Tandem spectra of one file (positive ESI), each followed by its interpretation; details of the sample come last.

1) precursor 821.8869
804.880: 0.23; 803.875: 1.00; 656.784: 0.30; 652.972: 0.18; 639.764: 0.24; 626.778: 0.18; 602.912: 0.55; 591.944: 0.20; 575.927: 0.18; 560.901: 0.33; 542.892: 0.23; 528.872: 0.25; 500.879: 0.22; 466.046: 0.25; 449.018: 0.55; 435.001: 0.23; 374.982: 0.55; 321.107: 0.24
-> Formula only (level 4): ion ; adduct uncertain. Eluted at 32 s.

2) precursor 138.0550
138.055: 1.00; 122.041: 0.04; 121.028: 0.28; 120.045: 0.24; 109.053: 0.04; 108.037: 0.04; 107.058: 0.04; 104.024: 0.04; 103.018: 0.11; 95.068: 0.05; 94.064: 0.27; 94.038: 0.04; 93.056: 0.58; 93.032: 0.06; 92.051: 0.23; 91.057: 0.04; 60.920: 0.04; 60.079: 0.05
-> Fragments: 121.028 C7H5O2+, 94.064 C6H8N+. The ion is C7H8NO2+. Estimated probability 1.00. Eluted at 42 s.

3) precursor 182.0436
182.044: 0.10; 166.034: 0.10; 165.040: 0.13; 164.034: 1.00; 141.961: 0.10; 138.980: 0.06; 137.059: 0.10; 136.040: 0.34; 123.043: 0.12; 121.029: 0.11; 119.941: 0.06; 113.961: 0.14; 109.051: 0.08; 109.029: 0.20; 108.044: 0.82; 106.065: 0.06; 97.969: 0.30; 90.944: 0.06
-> Peaks explained: 164.034 C8H6NO3+, 136.040 C7H6NO2+, 109.029 C6H5O2+, 108.044 C6H6NO+. C8H8NO4+; most likely C8H7NO4 as [M+H]+. No structure assigned. Estimated probability 0.83. Eluted at 81 s.

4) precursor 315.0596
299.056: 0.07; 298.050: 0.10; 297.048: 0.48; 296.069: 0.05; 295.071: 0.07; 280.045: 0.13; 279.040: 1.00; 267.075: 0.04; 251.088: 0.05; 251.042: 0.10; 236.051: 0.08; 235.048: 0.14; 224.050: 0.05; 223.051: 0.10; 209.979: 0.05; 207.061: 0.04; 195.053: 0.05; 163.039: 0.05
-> Fragment formulas: 297.048 C15H9N2O5+, 223.051 C13H7N2O2+, 163.039 C9H7O3+. C15H11N2O6+; most likely C15H10N2O6 as [M+H]+. No structure assigned. Estimated probability 0.94. Eluted at 104 s.

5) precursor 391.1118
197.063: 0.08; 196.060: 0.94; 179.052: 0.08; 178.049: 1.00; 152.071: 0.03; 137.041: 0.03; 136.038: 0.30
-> Main product ions: 196.060 C9H10NO4+, 178.049 C9H8NO3+, 136.038 C7H6NO2+. The ion is C18H19N2O8+. Estimated probability 1.00. Eluted at 125 s.

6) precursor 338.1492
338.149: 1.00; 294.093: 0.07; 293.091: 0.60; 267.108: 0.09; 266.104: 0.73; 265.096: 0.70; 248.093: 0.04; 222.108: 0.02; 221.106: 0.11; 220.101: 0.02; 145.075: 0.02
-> Neutral formula C19H19N3O3 ([M+H]+); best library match Zolpidem carboxylic acid, SMILES Cc1ccc2nc(-c3ccc(C(=O)O)cc3)c(CC(=O)N(C)C)n2c1. (Organoheterocyclic compounds > Azoles). Eluted at 202 s.

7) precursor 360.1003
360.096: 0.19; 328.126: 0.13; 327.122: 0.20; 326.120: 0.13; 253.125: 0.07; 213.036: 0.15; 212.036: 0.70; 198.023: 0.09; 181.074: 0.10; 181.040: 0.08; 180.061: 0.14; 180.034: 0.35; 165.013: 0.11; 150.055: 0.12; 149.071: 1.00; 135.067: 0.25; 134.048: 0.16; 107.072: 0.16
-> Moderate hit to Omeprazole sulfide 5-carboxylic acid, COc1ccc2[nH]c(SCc3ncc(C(=O)O)c(OC)c3C)nc2c1; C17H17N3O4S as [M+H]+. The formula is firmer than the structure. Eluted at 216 s.

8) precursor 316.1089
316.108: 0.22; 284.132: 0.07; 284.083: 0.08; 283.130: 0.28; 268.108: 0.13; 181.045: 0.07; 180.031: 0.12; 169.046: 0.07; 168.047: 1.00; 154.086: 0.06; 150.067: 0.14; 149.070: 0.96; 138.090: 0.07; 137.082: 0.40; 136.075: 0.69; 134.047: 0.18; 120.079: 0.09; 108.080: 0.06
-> Fragments: 284.083 C15H14N3OS+, 168.047 C8H10NOS+, 149.070 C8H9N2O+, 136.075 C8H10NO+, 108.080 C7H10N+. Level 3: C16H17N3O2S | [M+H]+ | Omeprazole 4-desmethylthioether or isomer | COc1ccc2[nH]c(SCc3[nH]cc(C)c(=O)c3C)nc2c1. Belongs to Organoheterocyclic compounds > Benzimidazoles. Eluted at 218 s.

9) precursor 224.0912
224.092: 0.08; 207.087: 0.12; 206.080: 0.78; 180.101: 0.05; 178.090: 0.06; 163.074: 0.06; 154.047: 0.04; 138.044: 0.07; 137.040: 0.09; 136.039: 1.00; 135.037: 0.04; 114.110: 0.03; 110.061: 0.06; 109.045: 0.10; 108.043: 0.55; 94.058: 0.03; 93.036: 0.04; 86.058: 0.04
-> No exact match. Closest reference: N-Acetyl Mesalazine, CC(=O)Nc1ccc(O)c(C(=O)O)c1 ([M+H]+ 196.0604), shifted by +28.0313 (+C2H4). So [M+H]+ of C11H13NO4. The formula is firmer than the structure. Eluted at 241 s.

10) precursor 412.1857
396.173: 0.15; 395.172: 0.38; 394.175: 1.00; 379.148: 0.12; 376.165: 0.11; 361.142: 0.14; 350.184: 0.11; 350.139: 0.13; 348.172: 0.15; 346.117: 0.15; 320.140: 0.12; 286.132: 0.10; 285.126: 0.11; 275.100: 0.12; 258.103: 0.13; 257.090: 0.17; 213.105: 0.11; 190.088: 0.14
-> The ion is C22H26N3O5+. Estimated probability 0.94. Eluted at 254 s.

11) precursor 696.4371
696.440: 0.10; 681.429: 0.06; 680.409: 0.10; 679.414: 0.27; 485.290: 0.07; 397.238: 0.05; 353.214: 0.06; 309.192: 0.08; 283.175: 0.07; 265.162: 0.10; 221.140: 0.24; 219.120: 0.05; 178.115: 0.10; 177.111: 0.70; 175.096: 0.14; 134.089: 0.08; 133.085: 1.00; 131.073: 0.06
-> Fragments: 679.414 C30H63O16+, 265.162 C12H25O6+, 175.096 C8H15O4+, 133.085 C6H13O3+. The ion is C30H66NO16+. Likely class: Organooxygen compounds. Estimated probability 0.93. Eluted at 258 s.

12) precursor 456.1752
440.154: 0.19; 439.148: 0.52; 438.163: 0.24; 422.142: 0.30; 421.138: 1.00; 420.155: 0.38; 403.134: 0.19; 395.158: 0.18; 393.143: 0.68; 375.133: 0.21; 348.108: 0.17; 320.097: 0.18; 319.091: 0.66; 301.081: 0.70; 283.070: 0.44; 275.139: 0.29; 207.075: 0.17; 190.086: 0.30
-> The ion is C23H26N3O7+. Estimated probability 0.99. Eluted at 260 s.
Structure candidates for C23H25N3O7 [M+H]+, most likely first: CN(C)c1ccc(O)c2c(O)c3c(cc12)CC1C(N(C)C)C(=O)C(C(N)=O)=C(O)C1(O)C3=O (11%); NC(=O)C1=C(O)C2(O)C(=O)C3=C(O)c4c(O)ccc(N5CCCC5)c4CC3CC2C(N)C1=O (7%); none of these (82%)

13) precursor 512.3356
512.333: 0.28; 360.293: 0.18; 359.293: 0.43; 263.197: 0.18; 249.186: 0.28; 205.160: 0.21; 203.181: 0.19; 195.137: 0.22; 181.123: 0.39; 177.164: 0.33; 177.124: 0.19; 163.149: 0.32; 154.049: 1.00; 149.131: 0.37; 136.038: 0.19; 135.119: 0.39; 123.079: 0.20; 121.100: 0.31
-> The ion is C31H46NO5+. Estimated probability 0.96. Eluted at 474 s.
Structure candidates for C31H45NO5 [M+H]+, most likely first: CC(CCC(=O)O)C1CCC2C3CCC4CC(Nc5cc(C(=O)O)ccc5O)CCC4(C)C3CCC12C (10%); none of these (90%)

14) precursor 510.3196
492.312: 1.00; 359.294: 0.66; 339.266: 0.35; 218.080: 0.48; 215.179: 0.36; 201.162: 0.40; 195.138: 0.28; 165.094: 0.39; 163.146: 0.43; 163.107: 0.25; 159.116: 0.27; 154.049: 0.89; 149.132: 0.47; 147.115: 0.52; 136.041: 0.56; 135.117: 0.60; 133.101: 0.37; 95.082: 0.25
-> Ion formula probably C31H44NO5+. Estimated probability 0.53. Eluted at 488 s.

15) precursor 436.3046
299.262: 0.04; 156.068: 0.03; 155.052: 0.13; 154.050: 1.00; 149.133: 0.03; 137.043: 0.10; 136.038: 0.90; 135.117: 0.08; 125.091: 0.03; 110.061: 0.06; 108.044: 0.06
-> C25H42NO5+; most likely C25H41NO5 as [M+H]+. No structure assigned. Likely class: Benzene and substituted derivatives. Estimated probability 0.95. Eluted at 504 s.

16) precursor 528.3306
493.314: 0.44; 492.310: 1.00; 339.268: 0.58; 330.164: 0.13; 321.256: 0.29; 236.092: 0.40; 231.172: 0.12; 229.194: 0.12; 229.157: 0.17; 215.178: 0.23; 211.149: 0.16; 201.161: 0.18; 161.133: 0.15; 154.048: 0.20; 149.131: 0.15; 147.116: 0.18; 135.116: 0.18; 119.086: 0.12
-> Fragments: 492.310 C31H42NO4+, 339.268 C24H35O+, 321.256 C24H33+, 236.092 C12H14NO4+. C31H46NO6+; most likely C31H45NO6 as [M+H]+. No structure assigned. Likely class: Steroids and steroid derivatives. Estimated probability 0.97. Eluted at 522 s.
Structure candidates for C31H45NO6 [M+H]+, most likely first: CC(CCC(=O)Nc1ccc(O)c(C(=O)O)c1)C1CCC2C3CCC4CC(O)CCC4(C)C3CC(O)C12C (in silico) (18%); CC(CCC(=O)Nc1ccc(O)c(C(=O)O)c1)C1CCC2C3C(O)CC4CC(O)CCC4(C)C3CCC12C (6%); none of these (76%)

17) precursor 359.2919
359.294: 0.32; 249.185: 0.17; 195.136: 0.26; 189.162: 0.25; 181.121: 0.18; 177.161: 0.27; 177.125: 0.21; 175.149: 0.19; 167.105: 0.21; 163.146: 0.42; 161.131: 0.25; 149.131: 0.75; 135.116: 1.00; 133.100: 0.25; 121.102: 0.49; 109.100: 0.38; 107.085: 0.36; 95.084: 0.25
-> The ion is C24H39O2+. Likely class: Steroids and steroid derivatives. Estimated probability 1.00. Eluted at 596 s.

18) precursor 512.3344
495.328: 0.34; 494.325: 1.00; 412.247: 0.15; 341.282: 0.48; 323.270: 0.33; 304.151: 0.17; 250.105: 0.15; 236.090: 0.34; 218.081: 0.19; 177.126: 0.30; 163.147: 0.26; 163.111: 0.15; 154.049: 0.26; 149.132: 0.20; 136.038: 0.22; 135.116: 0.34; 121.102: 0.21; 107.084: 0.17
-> C31H46NO5+; most likely C31H45NO5 as [M+H]+. No structure assigned. Likely class: Steroids and steroid derivatives. Estimated probability 0.97. Eluted at 605 s.
Structure candidates for C31H45NO5 [M+H]+, most likely first: CC(CCC(=O)Nc1ccc(O)c(C(=O)O)c1)C1CCC2C3CCC4CC(O)CCC4(C)C3CCC12C (in silico) (20%); CC(CCC(=O)Nc1ccc(O)c(C(=O)O)c1)C1CCC2C3C(O)CC4CCCCC4(C)C3CCC12C (5%); none of these (75%)

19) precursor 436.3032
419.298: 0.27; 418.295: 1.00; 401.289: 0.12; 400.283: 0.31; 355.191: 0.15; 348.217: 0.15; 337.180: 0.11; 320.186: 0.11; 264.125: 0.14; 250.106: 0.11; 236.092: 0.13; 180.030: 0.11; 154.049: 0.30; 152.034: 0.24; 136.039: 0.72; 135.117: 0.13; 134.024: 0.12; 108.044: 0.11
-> Main product ions: 418.295 C25H40NO4+, 400.283 C25H38NO3+, 136.039 C7H6NO2+. The ion is C25H42NO5+. Likely class: Benzene and substituted derivatives. Estimated probability 1.00. Eluted at 623 s.

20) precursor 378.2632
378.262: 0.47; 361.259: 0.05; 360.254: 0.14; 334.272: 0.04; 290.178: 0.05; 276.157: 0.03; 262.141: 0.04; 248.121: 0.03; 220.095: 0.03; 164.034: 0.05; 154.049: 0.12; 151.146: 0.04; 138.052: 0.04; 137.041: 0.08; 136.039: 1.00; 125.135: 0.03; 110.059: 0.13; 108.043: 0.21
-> Fragment formulas: 360.254 C22H34NO3+, 136.039 C7H6NO2+, 110.059 C6H8NO+, 108.043 C6H6NO+. The ion is C22H36NO4+. Likely class: Benzene and substituted derivatives. Estimated probability 1.00. Eluted at 688 s.

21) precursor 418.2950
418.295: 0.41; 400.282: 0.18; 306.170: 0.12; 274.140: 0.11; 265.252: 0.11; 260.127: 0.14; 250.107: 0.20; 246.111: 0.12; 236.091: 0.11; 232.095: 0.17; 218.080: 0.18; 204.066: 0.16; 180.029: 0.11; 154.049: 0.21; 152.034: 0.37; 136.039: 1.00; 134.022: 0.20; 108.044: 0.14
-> The ion is C25H40NO4+. Likely class: Benzene and substituted derivatives. Estimated probability 1.00. Eluted at 740 s.

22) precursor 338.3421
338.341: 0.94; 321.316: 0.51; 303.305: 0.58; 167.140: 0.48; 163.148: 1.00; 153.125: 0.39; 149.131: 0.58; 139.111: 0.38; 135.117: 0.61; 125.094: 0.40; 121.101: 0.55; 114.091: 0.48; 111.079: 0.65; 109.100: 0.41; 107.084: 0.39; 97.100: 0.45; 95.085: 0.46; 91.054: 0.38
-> Fragment formulas: 303.305 C22H39+, 163.148 C12H19+, 149.131 C11H17+, 135.117 C10H15+. [M+H]+ of C22H43NO. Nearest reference: FA 22:1 amide; the fit is partial. Compound class: fatty acid amide. Eluted at 807 s.

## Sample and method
Listed for the study as a whole: Homo sapiens, Rattus norvegicus
Acquired on: maXis
Preparation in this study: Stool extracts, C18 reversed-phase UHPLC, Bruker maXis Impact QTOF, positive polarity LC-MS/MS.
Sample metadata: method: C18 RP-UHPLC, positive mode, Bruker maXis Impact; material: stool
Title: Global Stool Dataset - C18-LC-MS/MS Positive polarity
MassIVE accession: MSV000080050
